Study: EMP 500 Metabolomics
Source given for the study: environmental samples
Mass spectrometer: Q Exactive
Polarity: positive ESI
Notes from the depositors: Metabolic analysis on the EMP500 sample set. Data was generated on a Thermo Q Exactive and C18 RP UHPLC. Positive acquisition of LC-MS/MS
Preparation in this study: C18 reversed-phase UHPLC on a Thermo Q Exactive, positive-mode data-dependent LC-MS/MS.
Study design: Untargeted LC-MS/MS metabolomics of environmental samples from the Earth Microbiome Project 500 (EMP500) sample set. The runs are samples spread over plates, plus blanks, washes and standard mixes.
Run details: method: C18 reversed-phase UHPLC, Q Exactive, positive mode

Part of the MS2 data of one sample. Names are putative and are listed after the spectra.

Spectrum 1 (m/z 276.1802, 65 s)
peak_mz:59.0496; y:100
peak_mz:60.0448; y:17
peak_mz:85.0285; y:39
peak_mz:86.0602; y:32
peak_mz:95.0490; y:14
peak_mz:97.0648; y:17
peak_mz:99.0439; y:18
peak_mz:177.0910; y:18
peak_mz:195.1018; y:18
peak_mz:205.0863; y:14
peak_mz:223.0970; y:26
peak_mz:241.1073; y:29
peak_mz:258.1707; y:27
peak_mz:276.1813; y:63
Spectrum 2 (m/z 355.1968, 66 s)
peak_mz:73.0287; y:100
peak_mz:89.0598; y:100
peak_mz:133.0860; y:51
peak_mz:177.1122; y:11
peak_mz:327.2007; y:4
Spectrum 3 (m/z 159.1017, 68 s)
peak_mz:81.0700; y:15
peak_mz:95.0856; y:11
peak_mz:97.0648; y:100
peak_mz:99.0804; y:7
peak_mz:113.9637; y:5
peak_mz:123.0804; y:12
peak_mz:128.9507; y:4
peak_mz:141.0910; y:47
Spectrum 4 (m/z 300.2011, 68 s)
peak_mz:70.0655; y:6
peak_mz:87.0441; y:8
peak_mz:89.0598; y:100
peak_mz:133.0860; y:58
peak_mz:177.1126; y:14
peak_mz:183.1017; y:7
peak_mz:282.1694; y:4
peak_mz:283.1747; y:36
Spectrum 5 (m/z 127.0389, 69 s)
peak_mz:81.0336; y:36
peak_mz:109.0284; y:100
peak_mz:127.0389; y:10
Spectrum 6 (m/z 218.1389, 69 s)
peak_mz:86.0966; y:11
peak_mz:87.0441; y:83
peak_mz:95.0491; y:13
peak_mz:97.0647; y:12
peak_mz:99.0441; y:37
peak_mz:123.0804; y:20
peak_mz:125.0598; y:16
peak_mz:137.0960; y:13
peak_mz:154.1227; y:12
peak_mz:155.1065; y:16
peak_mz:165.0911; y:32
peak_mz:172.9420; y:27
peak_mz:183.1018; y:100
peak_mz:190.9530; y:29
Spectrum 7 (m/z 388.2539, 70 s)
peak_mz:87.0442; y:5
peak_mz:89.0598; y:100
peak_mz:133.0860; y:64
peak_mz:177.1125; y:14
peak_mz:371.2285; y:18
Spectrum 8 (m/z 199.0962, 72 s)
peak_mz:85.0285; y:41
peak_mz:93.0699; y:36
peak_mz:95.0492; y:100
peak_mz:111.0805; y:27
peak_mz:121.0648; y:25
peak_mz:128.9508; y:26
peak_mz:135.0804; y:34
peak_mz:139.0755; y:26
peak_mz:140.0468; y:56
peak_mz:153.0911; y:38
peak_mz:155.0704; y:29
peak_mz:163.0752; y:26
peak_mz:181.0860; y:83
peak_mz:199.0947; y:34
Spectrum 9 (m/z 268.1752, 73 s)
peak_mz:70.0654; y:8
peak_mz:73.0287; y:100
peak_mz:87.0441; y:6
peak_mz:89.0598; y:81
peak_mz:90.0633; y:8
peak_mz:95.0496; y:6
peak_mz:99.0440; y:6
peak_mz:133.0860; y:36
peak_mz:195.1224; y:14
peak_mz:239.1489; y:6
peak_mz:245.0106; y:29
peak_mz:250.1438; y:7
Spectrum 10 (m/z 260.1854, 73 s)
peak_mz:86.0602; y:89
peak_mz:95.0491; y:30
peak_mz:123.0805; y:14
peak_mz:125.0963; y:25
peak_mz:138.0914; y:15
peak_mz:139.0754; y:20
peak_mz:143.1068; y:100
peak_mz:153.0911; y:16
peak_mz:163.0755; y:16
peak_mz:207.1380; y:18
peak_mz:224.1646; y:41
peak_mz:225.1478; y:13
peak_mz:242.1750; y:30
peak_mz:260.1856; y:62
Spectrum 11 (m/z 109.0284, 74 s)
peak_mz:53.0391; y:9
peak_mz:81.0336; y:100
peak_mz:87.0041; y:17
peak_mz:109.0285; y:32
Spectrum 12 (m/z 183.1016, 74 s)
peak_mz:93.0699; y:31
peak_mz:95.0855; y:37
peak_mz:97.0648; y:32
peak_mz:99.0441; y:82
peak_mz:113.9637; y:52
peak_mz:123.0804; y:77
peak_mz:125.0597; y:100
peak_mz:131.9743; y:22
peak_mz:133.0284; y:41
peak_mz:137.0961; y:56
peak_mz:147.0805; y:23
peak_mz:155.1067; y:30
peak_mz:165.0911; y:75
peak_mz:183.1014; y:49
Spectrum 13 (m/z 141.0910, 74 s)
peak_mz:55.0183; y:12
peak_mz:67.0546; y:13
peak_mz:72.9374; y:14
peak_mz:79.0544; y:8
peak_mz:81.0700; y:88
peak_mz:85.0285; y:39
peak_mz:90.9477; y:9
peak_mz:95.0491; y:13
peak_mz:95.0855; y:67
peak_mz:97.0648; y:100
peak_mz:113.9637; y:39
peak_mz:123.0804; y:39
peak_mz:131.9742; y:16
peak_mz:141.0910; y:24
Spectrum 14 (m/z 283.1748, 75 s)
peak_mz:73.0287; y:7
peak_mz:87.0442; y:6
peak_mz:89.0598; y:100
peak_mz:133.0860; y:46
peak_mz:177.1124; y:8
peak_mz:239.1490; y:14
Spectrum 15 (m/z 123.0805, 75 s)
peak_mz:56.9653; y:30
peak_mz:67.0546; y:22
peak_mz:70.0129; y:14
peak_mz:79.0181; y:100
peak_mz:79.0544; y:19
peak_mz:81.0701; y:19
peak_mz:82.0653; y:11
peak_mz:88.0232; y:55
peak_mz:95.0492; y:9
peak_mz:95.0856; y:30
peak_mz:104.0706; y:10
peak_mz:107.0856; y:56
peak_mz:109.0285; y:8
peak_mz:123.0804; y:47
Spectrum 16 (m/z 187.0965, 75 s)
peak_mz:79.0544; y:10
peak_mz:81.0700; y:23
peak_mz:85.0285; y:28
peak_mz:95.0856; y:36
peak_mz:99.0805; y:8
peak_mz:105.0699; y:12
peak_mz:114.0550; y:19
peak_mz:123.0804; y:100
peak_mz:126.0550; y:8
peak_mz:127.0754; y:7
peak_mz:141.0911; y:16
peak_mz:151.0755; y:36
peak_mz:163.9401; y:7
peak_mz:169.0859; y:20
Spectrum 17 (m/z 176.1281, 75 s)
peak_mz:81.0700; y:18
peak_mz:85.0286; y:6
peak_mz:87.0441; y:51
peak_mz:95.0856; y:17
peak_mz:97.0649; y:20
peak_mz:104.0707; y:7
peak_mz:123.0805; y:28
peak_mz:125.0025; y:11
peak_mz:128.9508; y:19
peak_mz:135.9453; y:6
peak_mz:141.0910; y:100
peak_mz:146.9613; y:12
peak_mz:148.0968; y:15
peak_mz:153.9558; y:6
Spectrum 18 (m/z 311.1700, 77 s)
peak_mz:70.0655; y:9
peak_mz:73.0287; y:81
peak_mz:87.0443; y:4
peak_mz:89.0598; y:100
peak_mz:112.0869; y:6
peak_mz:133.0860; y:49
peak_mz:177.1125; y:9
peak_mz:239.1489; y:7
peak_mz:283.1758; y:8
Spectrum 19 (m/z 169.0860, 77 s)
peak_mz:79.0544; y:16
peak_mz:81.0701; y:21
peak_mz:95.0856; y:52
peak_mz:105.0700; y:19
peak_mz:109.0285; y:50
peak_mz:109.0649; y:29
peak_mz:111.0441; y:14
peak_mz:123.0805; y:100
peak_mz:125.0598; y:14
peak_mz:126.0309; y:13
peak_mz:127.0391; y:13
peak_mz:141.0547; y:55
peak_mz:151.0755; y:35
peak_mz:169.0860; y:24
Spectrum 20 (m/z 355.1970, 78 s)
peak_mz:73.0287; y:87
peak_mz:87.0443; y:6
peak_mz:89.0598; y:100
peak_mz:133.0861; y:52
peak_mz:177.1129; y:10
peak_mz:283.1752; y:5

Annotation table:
1 (276.1802): Ion formula probably C13H26NO5+.
Annotated peaks: 276.1813 = C13H26NO5+ precursor | 258.1707 = C13H24NO4+ (loss of H2O) | 195.1018 = C11H15O3+ (loss of C2H11NO2) | 177.0910 = C11H13O2+ (loss of C2H13NO3) | 99.0439 = C5H7O2+ | 97.0648 = C6H9O+ | 95.0490 = C6H7O+ | 86.0602 = C4H8NO+ | 85.0285 = C4H5O2+ | 60.0448 = C2H6NO+ | 59.0496 = C3H7O+
2 (355.1968): Ion C15H31O9+, likely [M+H]+ of C15H30O9; structure open.
Structure candidates for C15H30O9 [M+H]+, most likely first: O=COCCOCCOCCOCCOCCOCCOCCO (in silico), p=0.22 | not listed, p=0.78
Annotated peaks: 327.2007 = C14H31O8+ (loss of CO) | 177.1122 = C8H17O4+ | 133.0860 = C6H13O3+ | 89.0598 = C4H9O2+ | 73.0287 = C3H5O2+
3 (159.1017): Ion C8H15O3+, likely [M+H]+ of C8H14O3; structure open.
Annotated peaks: 141.0910 = C8H13O2+ (loss of H2O) | 123.0804 = C8H11O+ (loss of 2 H2O) | 99.0804 = C6H11O+ (loss of C2H4O2) | 97.0648 = C6H9O+ (loss of C2H6O2) | 95.0856 = C7H11+ (loss of CH2O2 + H2O) | 81.0700 = C6H9+ (loss of C2H6O3)
4 (300.2011): Best structure, with high confidence: Hexaethylene glycol, OCCOCCOCCOCCOCCOCCO (C12H26O7, [M+NH4]+).
Structure candidates for C12H26O7 [M+NH4]+, most likely first: Hexaethylene glycol, OCCOCCOCCOCCOCCOCCO, p=0.92 | not listed, p=0.08
Annotated peaks: 283.1747 = C12H27O7+ (loss of NH3) | 183.1017 = C10H15O3+ | 133.0860 = C6H13O3+ (piece *CCOCCOCCO) | 89.0598 = C4H9O2+ (piece *CCOCCO) | 87.0441 = C4H7O2+
5 (127.0389): Ion formula C6H7O3+; adduct and structure open.
Annotated peaks: 127.0389 = C6H7O3+ precursor | 109.0284 = C6H5O2+ (loss of H2O) | 81.0336 = C5H5O+ (loss of CH2O2)
6 (218.1389): Ion formula C10H20NO4+; adduct and structure open.
Annotated peaks: 183.1018 = C10H15O3+ (loss of H2O + NH3) | 165.0911 = C10H13O2+ (loss of 2 H2O + NH3) | 155.1065 = C9H15O2+ (loss of CH5NO2) | 154.1227 = C9H16NO+ (loss of CH2O2 + H2O) | 137.0960 = C9H13O+ (loss of CH7NO3) | 125.0598 = C7H9O2+ (loss of C3H11NO2) | 123.0804 = C8H11O+ (loss of C2H9NO3) | 99.0441 = C5H7O2+ | 97.0647 = C6H9O+ | 95.0491 = C6H7O+ | 87.0441 = C4H7O2+
7 (388.2539): Best structure, with high confidence: Octaethylene glycol, OCCOCCOCCOCCOCCOCCOCCOCCO (C16H34O9, [M+NH4]+).
Structure candidates for C16H34O9 [M+NH4]+, most likely first: Octaethylene glycol, OCCOCCOCCOCCOCCOCCOCCOCCO, p=0.90 | not listed, p=0.10
Annotated peaks: 371.2285 = C16H35O9+ (loss of NH3) | 177.1125 = C8H17O4+ (piece *CCOCCOCCOCCO) | 133.0860 = C6H13O3+ (piece *CCOCCOCCO) | 89.0598 = C4H9O2+ (piece *CCOCCO) | 87.0442 = C4H7O2+
8 (199.0962): C10H15O4+ fits the precursor and fragments; [M+H]+ of C10H14O4. Structure not assigned.
Annotated peaks: 199.0947 = C10H15O4+ precursor | 181.0860 = C10H13O3+ (loss of H2O) | 163.0752 = C10H11O2+ (loss of 2 H2O) | 155.0704 = C8H11O3+ (loss of C2H4O) | 153.0911 = C9H13O2+ (loss of CH2O2) | 140.0468 = C7H8O3+• | 139.0755 = C8H11O2+ (loss of C2H4O2) | 135.0804 = C9H11O+ (loss of CH2O2 + H2O) | 121.0648 = C8H9O+ (loss of C2H6O3) | 111.0805 = C7H11O+ (loss of C3H4O3) | 95.0492 = C6H7O+ | 93.0699 = C7H9+ | 85.0285 = C4H5O2+
9 (268.1752): Ion C11H26NO6+, likely [M+NH4]+ of C11H22O6; structure open. Confidence 0.95.
Structure candidates for C11H22O6 [M+NH4]+, most likely first: CCOCCOCCOCCOCCOC=O (in silico), p=0.10 | 3-[2-[2-[2-(2-hydroxyethoxy)ethoxy]ethoxy]ethoxy]propanal, O=CCCOCCOCCOCCOCCO, p=0.09 | 2-[2-[2-[2-(oxiran-2-ylmethoxy)ethoxy]ethoxy]ethoxy]ethanol, OCCOCCOCCOCCOCC1CO1, p=0.04 | not listed, p=0.77
Annotated peaks: 239.1489 = C10H23O6+ (loss of CH3N) | 195.1224 = C8H19O5+ (loss of C3H7NO) | 133.0860 = C6H13O3+ | 99.0440 = C5H7O2+ | 95.0496 = C6H7O+ | 89.0598 = C4H9O2+ | 87.0441 = C4H7O2+ | 73.0287 = C3H5O2+
10 (260.1854): Ion formula C13H26NO4+; adduct and structure open.
Annotated peaks: 260.1856 = C13H26NO4+ precursor | 242.1750 = C13H24NO3+ (loss of H2O) | 225.1478 = C13H21O3+ (loss of H2O + NH3) | 224.1646 = C13H22NO2+ (loss of 2 H2O) | 207.1380 = C13H19O2+ (loss of 2 H2O + NH3) | 143.1068 = C8H15O2+ | 139.0754 = C8H11O2+ | 138.0914 = C8H12NO+ | 125.0963 = C8H13O+ | 123.0805 = C8H11O+ | 95.0491 = C6H7O+ | 86.0602 = C4H8NO+
11 (109.0284): Ion formula C6H5O2+; adduct and structure open.
Structure candidates, most likely first: 1,4-benzoquinone, O=C1C=CC(=O)C=C1 as [M+H]+, p=0.27 | 5-Hydroxymethyl-2-furancarboxaldehyde, O=Cc1ccc(CO)o1 as [M+H-H2O]+, p=0.10 | 1,2-Benzoquinone, O=C1C=CC=CC1=O as [M+H]+, p=0.06 | not listed, p=0.57
Annotated peaks: 109.0285 = C6H5O2+ precursor | 81.0336 = C5H5O+ (loss of CO) | 53.0391 = C4H5+ (loss of C2O2)
12 (183.1016): Ion formula C10H15O3+; adduct and structure open.
Annotated peaks: 183.1014 = C10H15O3+ precursor | 165.0911 = C10H13O2+ (loss of H2O) | 155.1067 = C9H15O2+ (loss of CO) | 147.0805 = C10H11O+ (loss of 2 H2O) | 137.0961 = C9H13O+ (loss of CH2O2) | 125.0597 = C7H9O2+ (loss of C3H6O) | 123.0804 = C8H11O+ (loss of C2H4O2) | 99.0441 = C5H7O2+ (loss of C5H8O) | 97.0648 = C6H9O+ (loss of C4H6O2) | 95.0855 = C7H11+ (loss of C3H4O3) | 93.0699 = C7H9+ (loss of C3H6O3)
13 (141.0910): Ion formula C8H13O2+; adduct and structure open. Confidence 1.00.
Annotated peaks: 141.0910 = C8H13O2+ precursor | 123.0804 = C8H11O+ (loss of H2O) | 97.0648 = C6H9O+ (loss of C2H4O) | 95.0855 = C7H11+ (loss of CH2O2) | 95.0491 = C6H7O+ (loss of C2H6O) | 85.0285 = C4H5O2+ (loss of C4H8) | 81.0700 = C6H9+ (loss of C2H4O2) | 79.0544 = C6H7+ (loss of C2H6O2) | 67.0546 = C5H7+ (loss of C3H6O2) | 55.0183 = C3H3O+ (loss of C5H10O)
14 (283.1748): Level 2: Hexaethylene glycol | C12H26O7 | [M+H]+ | OCCOCCOCCOCCOCCOCCO.
Annotated peaks: 239.1490 = C10H23O6+ (loss of C2H4O) | 177.1124 = C8H17O4+ (piece *CCOCCOCCOCCO) | 133.0860 = C6H13O3+ (piece *CCOCCOCCO) | 89.0598 = C4H9O2+ (piece *CCOCCO) | 87.0442 = C4H7O2+
15 (123.0805): Ion C8H11O+, likely [M+H]+ of C8H10O; structure open. Confidence 0.91.
Annotated peaks: 123.0804 = C8H11O+ precursor | 95.0856 = C7H11+ (loss of CO) | 95.0492 = C6H7O+ (loss of C2H4) | 81.0701 = C6H9+ (loss of C2H2O) | 79.0544 = C6H7+ (loss of C2H4O) | 79.0181 = C5H3O+ (loss of C3H8) | 67.0546 = C5H7+ (loss of C3H4O)
16 (187.0965): Ion formula C9H15O4+; adduct and structure open.
Annotated peaks: 169.0859 = C9H13O3+ (loss of H2O) | 151.0755 = C9H11O2+ (loss of 2 H2O) | 141.0911 = C8H13O2+ (loss of CH2O2) | 127.0754 = C7H11O2+ (loss of C2H4O2) | 123.0804 = C8H11O+ (loss of CH2O2 + H2O) | 105.0699 = C8H9+ (loss of CH6O4) | 99.0805 = C6H11O+ (loss of C3H4O3) | 95.0856 = C7H11+ (loss of C2H4O4) | 85.0285 = C4H5O2+ | 81.0700 = C6H9+ | 79.0544 = C6H7+
17 (176.1281): Ion C8H18NO3+, likely [M+NH4]+ of C8H14O3; structure open. Confidence 0.91.
Structure candidates for C8H14O3 [M+NH4]+, most likely first: 5-ethyl-5-[(1R)-1-hydroxyethyl]oxolan-2-one, CCC1(C(C)O)CCC(=O)O1, p=0.05 | 4-ethyl-5-oxohexanoic acid, CCC(CCC(=O)O)C(C)=O, p=0.05 | 6-(1-hydroxyethyl)-5-methyloxan-2-one, CC(O)C1OC(=O)CCC1C, p=0.04 | not listed, p=0.86
Annotated peaks: 141.0910 = C8H13O2+ (loss of H2O + NH3) | 123.0805 = C8H11O+ (loss of 2 H2O + NH3) | 97.0649 = C6H9O+ (loss of C2H9NO2) | 95.0856 = C7H11+ (loss of CH7NO3) | 87.0441 = C4H7O2+ (loss of C4H11NO) | 85.0286 = C4H5O2+ (loss of C4H13NO) | 81.0700 = C6H9+ (loss of C2H9NO3)
18 (311.1700): Ion C13H27O8+, likely [M+H]+ of C13H26O8; structure open. Confidence 0.98.
Structure candidates for C13H26O8 [M+H]+, most likely first: O=COCCOCCOCCOCCOCCOCCO, p=0.58 | O=C(O)CCOCCOCCOCCOCCOCCO, p=0.03 | not listed, p=0.39
Annotated peaks: 283.1758 = C12H27O7+ (loss of CO) | 239.1489 = C10H23O6+ (loss of C3H4O2) | 177.1125 = C8H17O4+ | 133.0860 = C6H13O3+ | 89.0598 = C4H9O2+ | 87.0443 = C4H7O2+ | 73.0287 = C3H5O2+
19 (169.0860): Ion formula C9H13O3+; adduct and structure open.
Annotated peaks: 169.0860 = C9H13O3+ precursor | 151.0755 = C9H11O2+ (loss of H2O) | 141.0547 = C7H9O3+ (loss of C2H4) | 127.0391 = C6H7O3+ (loss of C3H6) | 126.0309 = C6H6O3+• | 125.0598 = C7H9O2+ (loss of C2H4O) | 123.0805 = C8H11O+ (loss of CH2O2) | 111.0441 = C6H7O2+ (loss of C3H6O) | 109.0649 = C7H9O+ (loss of C2H4O2) | 109.0285 = C6H5O2+ (loss of C3H8O) | 105.0700 = C8H9+ (loss of CH2O2 + H2O) | 95.0856 = C7H11+ (loss of C2H2O3) | 81.0701 = C6H9+ (loss of C3H4O3) | 79.0544 = C6H7+ (loss of C3H6O3)
20 (355.1970): Ion C15H31O9+, likely [M+H]+ of C15H30O9; structure open.
Structure candidates for C15H30O9 [M+H]+, most likely first: O=COCCOCCOCCOCCOCCOCCOCCO (in silico), p=0.22 | not listed, p=0.78
Annotated peaks: 283.1752 = C12H27O7+ (loss of C3H4O2) | 177.1129 = C8H17O4+ | 133.0861 = C6H13O3+ | 89.0598 = C4H9O2+ | 87.0443 = C4H7O2+ | 73.0287 = C3H5O2+
